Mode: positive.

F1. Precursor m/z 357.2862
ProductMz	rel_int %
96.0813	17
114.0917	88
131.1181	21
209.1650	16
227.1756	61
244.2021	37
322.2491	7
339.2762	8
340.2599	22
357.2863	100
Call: Likely formula C18H36N4O3 ([M+H]+, ion C18H37N4O3+). Confidence 0.99. Retention time: 102 s.
Annotated peaks: 96.0813 C6H10N+; 114.0917 C6H12NO+; 131.1181 C6H15N2O+; 209.1650 C12H21N2O+; 227.1756 C12H23N2O2+; 244.2021 C12H26N3O2+; 322.2491 C18H32N3O2+ loss of H2O + NH3; 339.2762 C18H35N4O2+ loss of H2O; 340.2599 C18H34N3O3+ loss of NH3; 357.2863 C18H37N4O3+ (precursor)
Ranked candidates for C18H36N4O3 [M+H]+: NCCCCCC(=O)NCCCCCC(=O)NCCCCCC(N)=O (in silico) (21%); something else (79%)

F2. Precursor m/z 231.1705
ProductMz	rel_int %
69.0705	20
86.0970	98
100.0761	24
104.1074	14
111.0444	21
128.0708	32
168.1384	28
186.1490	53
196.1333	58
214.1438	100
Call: The ion is C11H23N2O3+. Class: Fatty Acyls. Confidence 1.00. Retention time: 103 s.
Annotated peaks: 69.0705 C5H9+; 86.0970 C5H12N+; 100.0761 C5H10NO+; 104.1074 C5H14NO+; 111.0444 C6H7O2+; 128.0708 C6H10NO2+; 168.1384 C10H18NO+ loss of CH5NO2; 186.1490 C10H20NO2+ loss of CH3NO; 196.1333 C11H18NO2+ loss of H2O + NH3; 214.1438 C11H20NO3+ loss of NH3

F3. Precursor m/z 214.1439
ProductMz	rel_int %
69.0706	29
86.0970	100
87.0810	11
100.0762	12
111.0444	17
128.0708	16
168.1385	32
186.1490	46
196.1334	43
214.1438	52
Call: The ion is C11H20NO3+. Confidence 1.00. Retention time: 104 s.
Annotated peaks: 69.0706 C5H9+; 86.0970 C5H12N+; 87.0810 C5H11O+; 100.0762 C5H10NO+; 111.0444 C6H7O2+; 128.0708 C6H10NO2+ loss of C5H10O; 168.1385 C10H18NO+ loss of CH2O2; 186.1490 C10H20NO2+ loss of CO; 196.1334 C11H18NO2+ loss of H2O; 214.1438 C11H20NO3+ (precursor)

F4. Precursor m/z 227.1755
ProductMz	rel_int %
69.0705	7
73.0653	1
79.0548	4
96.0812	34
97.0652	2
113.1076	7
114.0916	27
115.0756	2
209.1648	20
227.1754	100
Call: The ion is C12H23N2O2+. Confidence 0.99. Retention time: 112 s.
Annotated peaks: 69.0705 C5H9+; 79.0548 C6H7+; 96.0812 C6H10N+; 97.0652 C6H9O+; 113.1076 C6H13N2+; 114.0916 C6H12NO+; 115.0756 C6H11O2+; 209.1648 C12H21N2O+ loss of H2O; 227.1754 C12H23N2O2+ (precursor)

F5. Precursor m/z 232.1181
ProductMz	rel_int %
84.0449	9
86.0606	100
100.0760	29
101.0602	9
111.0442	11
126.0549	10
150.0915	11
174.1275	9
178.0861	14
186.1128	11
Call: Likely formula C10H17NO5 ([M+H]+, ion C10H18NO5+). Class: Carboxylic acids and derivatives. Confidence 0.94. Retention time: 115 s.
Annotated peaks: 84.0449 C4H6NO+; 86.0606 C4H8NO+; 100.0760 C5H10NO+; 101.0602 C5H9O2+; 111.0442 C6H7O2+; 126.0549 C6H8NO2+; 150.0915 C9H12NO+ loss of CH6O4; 178.0861 C10H12NO2+ loss of 3 H2O; 186.1128 C9H16NO3+ loss of CH2O2
Ranked candidates for C10H17NO5 [M+H]+: 6-(3-carboxypropylamino)-6-oxohexanoic acid, O=C(O)CCCCC(=O)NCCCC(=O)O (in silico) (15%); something else (85%)

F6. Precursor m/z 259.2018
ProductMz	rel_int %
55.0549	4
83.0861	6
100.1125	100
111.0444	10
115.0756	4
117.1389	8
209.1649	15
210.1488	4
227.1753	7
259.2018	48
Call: Likely formula C13H26N2O3 ([M+H]+, ion C13H27N2O3+). Class: Fatty Acyls. Confidence 0.99. Retention time: 118 s.
Annotated peaks: 55.0549 C4H7+; 83.0861 C6H11+; 100.1125 C6H14N+; 111.0444 C6H7O2+; 115.0756 C6H11O2+; 117.1389 C6H17N2+; 209.1649 C12H21N2O+ loss of CH6O2; 210.1488 C12H20NO2+ loss of CH7NO; 227.1753 C12H23N2O2+ loss of CH4O; 259.2018 C13H27N2O3+ (precursor)
Ranked candidates for C13H26N2O3 [M+H]+: methyl 6-(6-aminohexylamino)-6-oxohexanoate, COC(=O)CCCCC(=O)NCCCCCCN (45%); 7-(6-aminohexylamino)-7-oxoheptanoic acid, NCCCCCCNC(=O)CCCCCC(=O)O (18%); something else (37%)

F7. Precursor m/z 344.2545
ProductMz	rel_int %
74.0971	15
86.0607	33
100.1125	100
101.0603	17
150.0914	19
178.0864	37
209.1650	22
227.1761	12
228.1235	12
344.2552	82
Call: Likely formula C17H33N3O4 ([M+H]+, ion C17H34N3O4+). Confidence 0.87. Retention time: 122 s.
Annotated peaks: 74.0971 C4H12N+; 86.0607 C4H8NO+; 100.1125 C6H14N+; 101.0603 C5H9O2+; 150.0914 C9H12NO+; 178.0864 C10H12NO2+; 209.1650 C12H21N2O+; 227.1761 C12H23N2O2+; 228.1235 C11H18NO4+; 344.2552 C17H34N3O4+ (precursor)

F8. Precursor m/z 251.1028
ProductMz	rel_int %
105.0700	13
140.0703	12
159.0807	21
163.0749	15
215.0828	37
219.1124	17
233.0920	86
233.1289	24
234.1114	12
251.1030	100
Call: The ion is C12H15N2O4+. Confidence 0.98. Retention time: 125 s.
Annotated peaks: 105.0700 C8H9+; 140.0703 C7H10NO2+; 159.0807 C11H11O+ loss of CH4N2O3; 215.0828 C12H11N2O2+ loss of 2 H2O; 233.0920 C12H13N2O3+ loss of H2O; 251.1030 C12H15N2O4+ (precursor)

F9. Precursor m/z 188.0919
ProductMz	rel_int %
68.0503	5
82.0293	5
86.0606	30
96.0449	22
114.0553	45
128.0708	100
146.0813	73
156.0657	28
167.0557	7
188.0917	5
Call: Likely formula C8H13NO4 ([M+H]+, ion C8H14NO4+). Confidence 0.89. Retention time: 127 s.
Annotated peaks: 68.0503 C4H6N+; 82.0293 C4H4NO+; 86.0606 C4H8NO+; 96.0449 C5H6NO+ loss of C3H8O3; 114.0553 C5H8NO2+ loss of C3H6O2; 128.0708 C6H10NO2+ loss of C2H4O2; 146.0813 C6H12NO3+ loss of C2H2O; 156.0657 C7H10NO3+ loss of CH4O; 188.0917 C8H14NO4+ (precursor)
Ranked candidates for C8H13NO4 [M+H]+: methyl (2S,4R)-1-acetyl-4-hydroxypyrrolidine-2-carboxylate, COC(=O)C1CC(O)CN1C(C)=O (9%); methyl (Z)-2-acetamido-4-methoxybut-2-enoate, COCC=C(NC(C)=O)C(=O)OC (6%); something else (85%)

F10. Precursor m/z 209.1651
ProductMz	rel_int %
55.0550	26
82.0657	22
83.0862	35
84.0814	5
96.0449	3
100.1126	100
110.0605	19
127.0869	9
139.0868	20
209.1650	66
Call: The ion is C12H21N2O+. Confidence 1.00. Retention time: 131 s.
Annotated peaks: 55.0550 C4H7+; 82.0657 C5H8N+; 83.0862 C6H11+; 84.0814 C5H10N+; 100.1126 C6H14N+; 110.0605 C6H8NO+ loss of C6H13N; 127.0869 C6H11N2O+ loss of C6H10; 139.0868 C7H11N2O+ loss of C5H10; 209.1650 C12H21N2O+ (precursor)

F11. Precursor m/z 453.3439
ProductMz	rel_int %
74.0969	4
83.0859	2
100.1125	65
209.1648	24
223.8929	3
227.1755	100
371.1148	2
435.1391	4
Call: The ion is C24H45N4O4+. Confidence 0.91. Retention time: 134 s.
Annotated peaks: 100.1125 C6H14N+; 209.1648 C12H21N2O+; 227.1755 C12H23N2O2+

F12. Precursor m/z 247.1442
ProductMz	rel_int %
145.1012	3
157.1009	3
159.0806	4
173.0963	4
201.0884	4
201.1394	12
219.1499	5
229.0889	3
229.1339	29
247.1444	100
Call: The ion is C14H19N2O2+. Confidence 0.98. Retention time: 138 s.
Annotated peaks: 145.1012 C11H13+; 157.1009 C12H13+ loss of C2H6N2O2; 159.0806 C11H11O+ loss of C3H8N2O; 173.0963 C12H13O+ loss of C2H6N2O; 201.1394 C13H17N2+ loss of CH2O2; 219.1499 C13H19N2O+ loss of CO; 229.1339 C14H17N2O+ loss of H2O; 247.1444 C14H19N2O2+ (precursor)

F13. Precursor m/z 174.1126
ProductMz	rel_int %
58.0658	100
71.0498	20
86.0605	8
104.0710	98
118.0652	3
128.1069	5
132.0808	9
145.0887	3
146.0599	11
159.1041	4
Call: Likely formula C8H15NO3 ([M+H]+, ion C8H16NO3+). Class: Carboxylic acids and derivatives. Confidence 0.99. Retention time: 140 s.
Annotated peaks: 58.0658 C3H8N+; 71.0498 C4H7O+; 86.0605 C4H8NO+ loss of C4H8O2; 104.0710 C4H10NO2+ loss of C4H6O; 128.1069 C7H14NO+ loss of CH2O2

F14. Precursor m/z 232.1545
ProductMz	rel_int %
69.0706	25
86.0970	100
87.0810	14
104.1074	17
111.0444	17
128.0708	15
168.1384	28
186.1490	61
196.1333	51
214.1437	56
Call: The ion is C11H22NO4+. Confidence 1.00. Retention time: 141 s.
Annotated peaks: 69.0706 C5H9+; 86.0970 C5H12N+; 87.0810 C5H11O+; 104.1074 C5H14NO+; 111.0444 C6H7O2+; 128.0708 C6H10NO2+; 168.1384 C10H18NO+ loss of CH2O2 + H2O; 186.1490 C10H20NO2+ loss of CH2O2; 196.1333 C11H18NO2+ loss of 2 H2O; 214.1437 C11H20NO3+ loss of H2O

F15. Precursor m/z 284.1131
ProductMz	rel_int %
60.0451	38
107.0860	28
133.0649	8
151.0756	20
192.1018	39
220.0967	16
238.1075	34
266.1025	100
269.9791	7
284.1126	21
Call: Likely formula C13H17NO6 ([M+H]+, ion C13H18NO6+). Confidence 0.92. Retention time: 147 s.
Annotated peaks: 60.0451 C2H6NO+; 107.0860 C8H11+; 133.0649 C9H9O+; 151.0756 C9H11O2+; 192.1018 C11H14NO2+ loss of C2H4O4; 220.0967 C12H14NO3+ loss of CH2O2 + H2O; 238.1075 C12H16NO4+ loss of CH2O2; 266.1025 C13H16NO5+ loss of H2O; 284.1126 C13H18NO6+ (precursor)

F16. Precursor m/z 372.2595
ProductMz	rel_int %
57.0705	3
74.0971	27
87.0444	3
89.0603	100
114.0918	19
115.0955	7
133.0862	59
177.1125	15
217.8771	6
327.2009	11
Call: The ion is C16H38NO8+. Class: Organooxygen compounds. Confidence 0.99. Retention time: 150 s.
Annotated peaks: 89.0603 C4H9O2+; 133.0862 C6H13O3+; 177.1125 C8H17O4+

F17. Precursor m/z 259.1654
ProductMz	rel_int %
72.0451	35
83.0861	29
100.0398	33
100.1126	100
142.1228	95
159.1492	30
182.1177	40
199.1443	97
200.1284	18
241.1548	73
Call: Likely formula C12H22N2O4 ([M+H]+, ion C12H23N2O4+). Confidence 0.97. Retention time: 151 s.
Annotated peaks: 72.0451 C3H6NO+; 83.0861 C6H11+; 100.0398 C4H6NO2+; 100.1126 C6H14N+; 142.1228 C8H16NO+; 159.1492 C8H19N2O+; 182.1177 C10H16NO2+ loss of C2H7NO2; 199.1443 C10H19N2O2+ loss of C2H4O2; 200.1284 C10H18NO3+ loss of C2H5NO; 241.1548 C12H21N2O3+ loss of H2O
Ranked candidates for C12H22N2O4 [M+H]+: CC(=O)NCCCCCCNC(=O)CCC(=O)O (in silico) (17%); something else (83%)

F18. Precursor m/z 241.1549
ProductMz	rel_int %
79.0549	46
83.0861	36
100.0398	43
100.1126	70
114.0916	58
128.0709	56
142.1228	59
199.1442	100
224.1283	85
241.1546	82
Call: The ion is C12H21N2O3+. Confidence 0.95. Retention time: 151 s.
Annotated peaks: 79.0549 C6H7+; 83.0861 C6H11+; 100.0398 C4H6NO2+; 100.1126 C6H14N+; 114.0916 C6H12NO+; 128.0709 C6H10NO2+; 142.1228 C8H16NO+ loss of C4H5NO2; 199.1442 C10H19N2O2+ loss of C2H2O; 224.1283 C12H18NO3+ loss of NH3; 241.1546 C12H21N2O3+ (precursor)

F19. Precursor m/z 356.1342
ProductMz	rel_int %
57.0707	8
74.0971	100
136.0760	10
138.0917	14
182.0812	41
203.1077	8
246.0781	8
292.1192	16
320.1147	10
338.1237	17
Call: The ion is C16H22NO8+. Confidence 0.98. Retention time: 151 s.
Annotated peaks: 57.0707 C4H9+; 74.0971 C4H12N+; 136.0760 C8H10NO+; 138.0917 C8H12NO+; 182.0812 C9H12NO3+; 203.1077 C13H15O2+; 292.1192 C15H18NO5+ loss of CH2O2 + H2O; 320.1147 C16H18NO6+ loss of 2 H2O; 338.1237 C16H20NO7+ loss of H2O

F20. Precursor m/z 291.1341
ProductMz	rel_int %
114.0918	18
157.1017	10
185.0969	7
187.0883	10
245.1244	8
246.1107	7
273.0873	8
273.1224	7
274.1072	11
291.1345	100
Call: The ion is C15H19N2O4+. Confidence 0.97. Retention time: 153 s.
Annotated peaks: 114.0918 C6H12NO+; 157.1017 C12H13+; 185.0969 C13H13O+; 291.1345 C15H19N2O4+ (precursor)

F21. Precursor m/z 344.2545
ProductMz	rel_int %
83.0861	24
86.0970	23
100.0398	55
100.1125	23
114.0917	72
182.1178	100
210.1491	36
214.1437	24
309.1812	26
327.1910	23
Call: Tentative composition C17H34N3O4+. Confidence 0.79. Retention time: 161 s.
Annotated peaks: 83.0861 C6H11+; 86.0970 C5H12N+; 100.0398 C4H6NO2+; 100.1125 C6H14N+; 114.0917 C6H12NO+; 182.1178 C10H16NO2+; 210.1491 C12H20NO2+; 214.1437 C11H20NO3+

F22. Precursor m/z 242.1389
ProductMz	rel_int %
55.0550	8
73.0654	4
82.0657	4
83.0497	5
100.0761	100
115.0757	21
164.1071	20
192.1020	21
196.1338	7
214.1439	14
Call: The ion is C12H20NO4+. Confidence 1.00. Retention time: 163 s.
Annotated peaks: 55.0550 C4H7+; 73.0654 C4H9O+; 83.0497 C5H7O+; 100.0761 C5H10NO+; 115.0757 C6H11O2+; 164.1071 C10H14NO+ loss of C2H6O3; 192.1020 C11H14NO2+ loss of CH6O2; 196.1338 C11H18NO2+ loss of CH2O2; 214.1439 C11H20NO3+ loss of CO

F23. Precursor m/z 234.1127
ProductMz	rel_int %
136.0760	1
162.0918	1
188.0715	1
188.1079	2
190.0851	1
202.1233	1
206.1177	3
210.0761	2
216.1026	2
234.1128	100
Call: The ion is C13H16NO3+. Confidence 0.99. Retention time: 165 s.
Annotated peaks: 136.0760 C8H10NO+ loss of C5H6O2; 162.0918 C10H12NO+ loss of C3H4O2; 188.0715 C11H10NO2+ loss of C2H6O; 188.1079 C12H14NO+ loss of CH2O2; 206.1177 C12H16NO2+ loss of CO; 216.1026 C13H14NO2+ loss of H2O; 234.1128 C13H16NO3+ (precursor)

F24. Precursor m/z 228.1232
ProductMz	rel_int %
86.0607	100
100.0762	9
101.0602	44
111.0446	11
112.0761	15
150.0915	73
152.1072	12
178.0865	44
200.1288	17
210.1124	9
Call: The ion is C11H18NO4+. Confidence 1.00. Retention time: 168 s.
Annotated peaks: 86.0607 C4H8NO+; 100.0762 C5H10NO+; 101.0602 C5H9O2+; 111.0446 C6H7O2+; 112.0761 C6H10NO+; 150.0915 C9H12NO+ loss of C2H6O3; 152.1072 C9H14NO+ loss of C2H4O3; 178.0865 C10H12NO2+ loss of CH6O2; 200.1288 C10H18NO3+ loss of CO; 210.1124 C11H16NO3+ loss of H2O

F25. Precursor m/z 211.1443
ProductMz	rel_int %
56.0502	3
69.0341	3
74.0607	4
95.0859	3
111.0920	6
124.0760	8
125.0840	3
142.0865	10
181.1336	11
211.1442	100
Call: Tentative composition C11H19N2O2+. Confidence 0.82. Retention time: 169 s.
Annotated peaks: 56.0502 C3H6N+; 69.0341 C4H5O+; 74.0607 C3H8NO+; 95.0859 C7H11+; 111.0920 C6H11N2+; 124.0760 C7H10NO+ loss of C4H9NO; 142.0865 C7H12NO2+ loss of C4H7N; 181.1336 C10H17N2O+ loss of CH2O; 211.1442 C11H19N2O2+ (precursor)

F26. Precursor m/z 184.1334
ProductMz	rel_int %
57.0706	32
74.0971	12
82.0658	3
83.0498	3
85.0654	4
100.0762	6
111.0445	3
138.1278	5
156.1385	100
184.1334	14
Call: The ion is C10H18NO2+. Confidence 1.00. Retention time: 171 s.
Annotated peaks: 57.0706 C4H9+; 74.0971 C4H12N+; 85.0654 C5H9O+ loss of C5H9NO; 100.0762 C5H10NO+ loss of C5H8O; 138.1278 C9H16N+ loss of CH2O2; 156.1385 C9H18NO+ loss of CO; 184.1334 C10H18NO2+ (precursor)

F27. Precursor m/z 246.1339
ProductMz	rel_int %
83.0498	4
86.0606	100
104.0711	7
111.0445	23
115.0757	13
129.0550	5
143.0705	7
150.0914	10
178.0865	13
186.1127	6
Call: Likely formula C11H19NO5 ([M+H]+, ion C11H20NO5+). Class: Carboxylic acids and derivatives. Confidence 0.99. Retention time: 175 s.
Annotated peaks: 83.0498 C5H7O+; 86.0606 C4H8NO+; 104.0711 C4H10NO2+; 111.0445 C6H7O2+; 115.0757 C6H11O2+; 129.0550 C6H9O3+; 143.0705 C7H11O3+; 150.0914 C9H12NO+ loss of C2H8O4; 178.0865 C10H12NO2+ loss of CH8O3; 186.1127 C9H16NO3+ loss of C2H4O2
Ranked candidates for C11H19NO5 [M+H]+: O=C(O)CCCCCC(=O)NCCCC(=O)O (in silico) (20%); something else (80%)

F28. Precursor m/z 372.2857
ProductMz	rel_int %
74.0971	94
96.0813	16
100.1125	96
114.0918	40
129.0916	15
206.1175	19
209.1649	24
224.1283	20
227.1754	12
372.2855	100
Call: Likely formula C19H37N3O4 ([M+H]+, ion C19H38N3O4+). Confidence 0.94. Retention time: 179 s.
Annotated peaks: 74.0971 C4H12N+; 96.0813 C6H10N+; 100.1125 C6H14N+; 114.0918 C6H12NO+; 129.0916 C7H13O2+; 209.1649 C12H21N2O+; 227.1754 C12H23N2O2+; 372.2855 C19H38N3O4+ (precursor)

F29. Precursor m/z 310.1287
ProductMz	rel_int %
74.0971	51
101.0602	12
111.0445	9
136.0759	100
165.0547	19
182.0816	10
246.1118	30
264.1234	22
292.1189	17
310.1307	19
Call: Likely formula C15H19NO6 ([M+H]+, ion C15H20NO6+). Class: Carboxylic acids and derivatives. Confidence 0.97. Retention time: 181 s.
Annotated peaks: 74.0971 C4H12N+; 101.0602 C5H9O2+; 111.0445 C6H7O2+; 136.0759 C8H10NO+; 165.0547 C9H9O3+; 182.0816 C9H12NO3+; 264.1234 C14H18NO4+ loss of CH2O2; 292.1189 C15H18NO5+ loss of H2O; 310.1307 C15H20NO6+ (precursor)
Ranked candidates for C15H19NO6 [M+H]+: O=C(O)CCCCC(=O)NC(Cc1ccc(O)cc1)C(=O)O (in silico) (13%); something else (87%)

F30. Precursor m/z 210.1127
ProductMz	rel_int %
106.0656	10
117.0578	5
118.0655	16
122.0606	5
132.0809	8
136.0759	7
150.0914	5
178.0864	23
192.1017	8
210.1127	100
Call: Likely formula C11H15NO3 ([M+H]+, ion C11H16NO3+). Confidence 0.72. Retention time: 186 s.
Annotated peaks: 106.0656 C7H8N+; 117.0578 C8H7N+•; 118.0655 C8H8N+ loss of C3H8O3; 122.0606 C7H8NO+ loss of C4H8O2; 132.0809 C9H10N+ loss of C2H6O3; 136.0759 C8H10NO+ loss of C3H6O2; 150.0914 C9H12NO+ loss of C2H4O2; 178.0864 C10H12NO2+ loss of CH4O; 192.1017 C11H14NO2+ loss of H2O; 210.1127 C11H16NO3+ (precursor)
Ranked candidates for C11H15NO3 [M+H]+: methyl 5-(1-oxidopyridin-1-ium-3-yl)pentanoate, COC(=O)CCCCc1ccc[n+]([O-])c1 (30%); something else (70%)

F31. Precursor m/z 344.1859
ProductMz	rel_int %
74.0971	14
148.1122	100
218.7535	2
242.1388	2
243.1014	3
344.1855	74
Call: The ion is C20H26NO4+. Confidence 1.00. Retention time: 188 s.
Annotated peaks: 74.0971 C4H12N+; 148.1122 C10H14N+; 344.1855 C20H26NO4+ (precursor)

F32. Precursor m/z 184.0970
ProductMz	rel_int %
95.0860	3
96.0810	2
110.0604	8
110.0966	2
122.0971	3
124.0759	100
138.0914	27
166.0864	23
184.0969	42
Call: Likely formula C9H13NO3 ([M+H]+, ion C9H14NO3+). Confidence 0.91. Retention time: 194 s.
Annotated peaks: 110.0604 C6H8NO+ loss of C3H6O2; 124.0759 C7H10NO+ loss of C2H4O2; 138.0914 C8H12NO+ loss of CH2O2; 166.0864 C9H12NO2+ loss of H2O; 184.0969 C9H14NO3+ (precursor)
Ranked candidates for C9H13NO3 [M+H]+: CC1(C)OC(=O)C2C(=O)NCCC21 (7%); O=C(O)CC12CCCN1C(=O)CC2 (in silico) (4%); something else (89%)

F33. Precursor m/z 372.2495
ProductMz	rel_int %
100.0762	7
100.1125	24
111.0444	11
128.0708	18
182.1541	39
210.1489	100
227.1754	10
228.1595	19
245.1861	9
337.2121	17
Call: The ion is C18H34N3O5+. Class: Fatty Acyls. Confidence 0.99. Retention time: 197 s.
Annotated peaks: 100.0762 C5H10NO+; 100.1125 C6H14N+; 111.0444 C6H7O2+; 128.0708 C6H10NO2+; 182.1541 C11H20NO+; 210.1489 C12H20NO2+; 227.1754 C12H23N2O2+; 228.1595 C12H22NO3+; 245.1861 C12H25N2O3+

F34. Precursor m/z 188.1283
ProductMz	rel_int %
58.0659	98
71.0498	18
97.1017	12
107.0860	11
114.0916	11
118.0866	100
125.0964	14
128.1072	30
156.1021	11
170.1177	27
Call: Likely formula C9H17NO3 ([M+H]+, ion C9H18NO3+). Class: Carboxylic acids and derivatives. Confidence 0.92. Retention time: 199 s.
Annotated peaks: 58.0659 C3H8N+; 71.0498 C4H7O+; 97.1017 C7H13+ loss of C2H5NO3; 107.0860 C8H11+ loss of CH7NO3; 114.0916 C6H12NO+ loss of C3H6O2; 118.0866 C5H12NO2+ loss of C4H6O; 125.0964 C8H13O+ loss of CH5NO2; 128.1072 C7H14NO+ loss of C2H4O2; 156.1021 C8H14NO2+ loss of CH4O; 170.1177 C9H16NO2+ loss of H2O

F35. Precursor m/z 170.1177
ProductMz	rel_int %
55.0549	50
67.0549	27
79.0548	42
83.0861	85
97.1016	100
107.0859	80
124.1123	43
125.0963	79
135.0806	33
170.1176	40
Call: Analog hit: Azelaic acid | O=C(O)CCCCCCCC(=O)O | [M+H-H2O]+ | delta -0.9840 | +HN -O. (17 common, 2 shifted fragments) Ion formula C9H16NO2+. The formula is firmer than the structure. Co-elutes with F34, which gives this ion as a fragment: possibly formed in the source. Retention time: 199 s.
Annotated peaks: 55.0549 C4H7+; 67.0549 C5H7+; 79.0548 C6H7+ loss of C3H9NO2; 83.0861 C6H11+ loss of C3H5NO2; 97.1016 C7H13+ loss of C2H3NO2; 107.0859 C8H11+ loss of CH5NO2; 124.1123 C8H14N+ loss of CH2O2; 125.0963 C8H13O+ loss of CH3NO; 135.0806 C9H11O+ loss of H2O + NH3; 170.1176 C9H16NO2+ (precursor)

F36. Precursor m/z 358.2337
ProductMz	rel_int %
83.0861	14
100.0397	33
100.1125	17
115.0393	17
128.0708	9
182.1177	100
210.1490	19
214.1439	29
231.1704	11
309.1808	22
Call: Likely formula C17H31N3O5 ([M+H]+, ion C17H32N3O5+). Confidence 0.93. Retention time: 200 s.
Annotated peaks: 83.0861 C6H11+; 100.0397 C4H6NO2+; 100.1125 C6H14N+; 115.0393 C5H7O3+; 128.0708 C6H10NO2+; 182.1177 C10H16NO2+; 210.1490 C12H20NO2+; 214.1439 C11H20NO3+; 231.1704 C11H23N2O3+

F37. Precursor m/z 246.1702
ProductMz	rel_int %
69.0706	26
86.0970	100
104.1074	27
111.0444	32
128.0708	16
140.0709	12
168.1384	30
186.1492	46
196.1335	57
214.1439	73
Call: The ion is C12H24NO4+. Confidence 1.00. Retention time: 204 s.
Annotated peaks: 69.0706 C5H9+; 86.0970 C5H12N+; 104.1074 C5H14NO+; 111.0444 C6H7O2+; 128.0708 C6H10NO2+; 168.1384 C10H18NO+ loss of C2H6O3; 186.1492 C10H20NO2+ loss of C2H4O2; 196.1335 C11H18NO2+ loss of CH6O2; 214.1439 C11H20NO3+ loss of CH4O

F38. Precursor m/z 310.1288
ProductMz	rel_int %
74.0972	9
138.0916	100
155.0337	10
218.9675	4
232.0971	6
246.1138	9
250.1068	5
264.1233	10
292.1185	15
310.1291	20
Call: The ion is C15H20NO6+. Confidence 0.99. Retention time: 204 s.
Annotated peaks: 74.0972 C4H12N+; 138.0916 C8H12NO+; 155.0337 C7H7O4+; 232.0971 C13H14NO3+ loss of C2H6O3; 246.1138 C14H16NO3+ loss of CH2O2 + H2O; 264.1233 C14H18NO4+ loss of CH2O2; 292.1185 C15H18NO5+ loss of H2O; 310.1291 C15H20NO6+ (precursor)

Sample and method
Source given for the study: environmental samples
Instrument: Q Exactive HF
Preparation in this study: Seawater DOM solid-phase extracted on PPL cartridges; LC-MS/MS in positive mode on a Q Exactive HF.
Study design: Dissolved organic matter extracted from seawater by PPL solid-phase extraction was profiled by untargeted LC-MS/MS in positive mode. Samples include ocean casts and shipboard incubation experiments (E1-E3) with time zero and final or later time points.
Run details: material: seawater dissolved organic matter; method: LC-MS/MS positive mode, Q Exactive HF; setting: incubation experiment E2; extract: PPL solid-phase extraction
Project: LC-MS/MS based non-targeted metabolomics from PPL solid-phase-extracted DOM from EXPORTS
Keywords: DOM, LC-MS/MS
MassIVE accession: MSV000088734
